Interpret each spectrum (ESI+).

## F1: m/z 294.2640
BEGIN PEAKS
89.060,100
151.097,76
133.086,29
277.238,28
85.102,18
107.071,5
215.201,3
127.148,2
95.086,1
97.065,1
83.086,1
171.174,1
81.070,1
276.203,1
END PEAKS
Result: Ion C15H36NO4+, likely [M+NH4]+ of C15H32O4; structure open. Class: Organooxygen compounds. Estimated probability 0.99. It comes off at 10.0 min.
Peak formulas, by exact mass: 277.238: C15H33O4+ | 151.097: C6H15O4+ | 107.071: C4H11O3+ | 85.102: C6H13+
Ranked candidates for C15H32O4 [M+NH4]+: 0.45 2-[2-(2-nonoxyethoxy)ethoxy]ethanol, CCCCCCCCCOCCOCCOCCO | 0.04 2-[2-[2-(7-methyloctoxy)ethoxy]ethoxy]ethanol, CC(C)CCCCCCOCCOCCOCCO | 0.51 not listed

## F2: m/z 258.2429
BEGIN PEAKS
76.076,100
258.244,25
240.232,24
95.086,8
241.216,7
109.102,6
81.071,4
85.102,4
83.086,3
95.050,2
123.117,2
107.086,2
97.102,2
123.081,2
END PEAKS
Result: C15H31NO2, seen as [M+H]+. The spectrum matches Lauric isopropanolamide, C(=O)(CCCCCCCCCCC)NCC(C)O (MSI level 2). Chain isomers are possible. Class: Fatty Acyls. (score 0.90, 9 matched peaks). It comes off at 10.0 min.
Peak formulas, by exact mass: 258.244: C15H32NO2+ precursor | 241.216: C15H29O2+ | 240.232: C15H30NO+ | 123.117: C9H15+ | 109.102: C8H13+ | 97.102: C7H13+ | 95.086: C7H11+ | 85.102: C6H13+ | 83.086: C6H11+ | 81.071: C6H9+ | 76.076: C3H10NO+

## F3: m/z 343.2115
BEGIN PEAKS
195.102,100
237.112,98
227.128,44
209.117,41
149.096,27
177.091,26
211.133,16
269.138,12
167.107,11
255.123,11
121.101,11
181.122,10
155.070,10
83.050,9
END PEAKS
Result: Ion C18H31O6+, likely [M+H]+ of C18H30O6; structure open. Estimated probability 0.92. It comes off at 10.0 min.
Peak formulas, by exact mass: 269.138: C14H21O5+ | 255.123: C13H19O5+ | 227.128: C12H19O4+ | 211.133: C12H19O3+ | 209.117: C12H17O3+ | 195.102: C11H15O3+ | 181.122: C11H17O2+ | 177.091: C11H13O2+ | 167.107: C10H15O2+ | 155.070: C8H11O3+ | 149.096: C10H13O+ | 83.050: C5H7O+

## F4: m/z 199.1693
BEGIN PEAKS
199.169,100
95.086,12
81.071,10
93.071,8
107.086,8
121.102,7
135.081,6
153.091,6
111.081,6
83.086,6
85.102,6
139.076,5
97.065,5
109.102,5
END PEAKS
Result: Ion formula C12H23O2+; adduct and structure open. Estimated probability 1.00. It comes off at 10.0 min.
Peak formulas, by exact mass: 199.169: C12H23O2+ precursor | 111.081: C7H11O+ | 109.102: C8H13+ | 107.086: C8H11+ | 97.065: C6H9O+ | 95.086: C7H11+ | 93.071: C7H9+ | 85.102: C6H13+ | 83.086: C6H11+ | 81.071: C6H9+

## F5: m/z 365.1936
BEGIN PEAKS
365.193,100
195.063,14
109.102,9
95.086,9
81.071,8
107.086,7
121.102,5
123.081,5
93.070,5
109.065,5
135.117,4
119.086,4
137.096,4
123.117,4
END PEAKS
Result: Ion C18H30NaO6+, likely [M+Na]+ of C18H30O6; structure open. Estimated probability 0.76. It comes off at 10.0 min.
Peak formulas, by exact mass: 365.193: C18H30NaO6+ precursor | 195.063: C8H12NaO4+ | 137.096: C9H13O+ | 135.117: C10H15+ | 123.117: C9H15+ | 119.086: C9H11+ | 109.102: C8H13+ | 109.065: C7H9O+ | 107.086: C8H11+ | 95.086: C7H11+ | 93.070: C7H9+ | 81.071: C6H9+

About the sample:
Organism listed for the study: Lingulodinium
Instrument: Q Exactive
Setting: coastal pier, red tide bloom
Method: positive mode
Material: sea spray aerosol (PPL extracted)
Data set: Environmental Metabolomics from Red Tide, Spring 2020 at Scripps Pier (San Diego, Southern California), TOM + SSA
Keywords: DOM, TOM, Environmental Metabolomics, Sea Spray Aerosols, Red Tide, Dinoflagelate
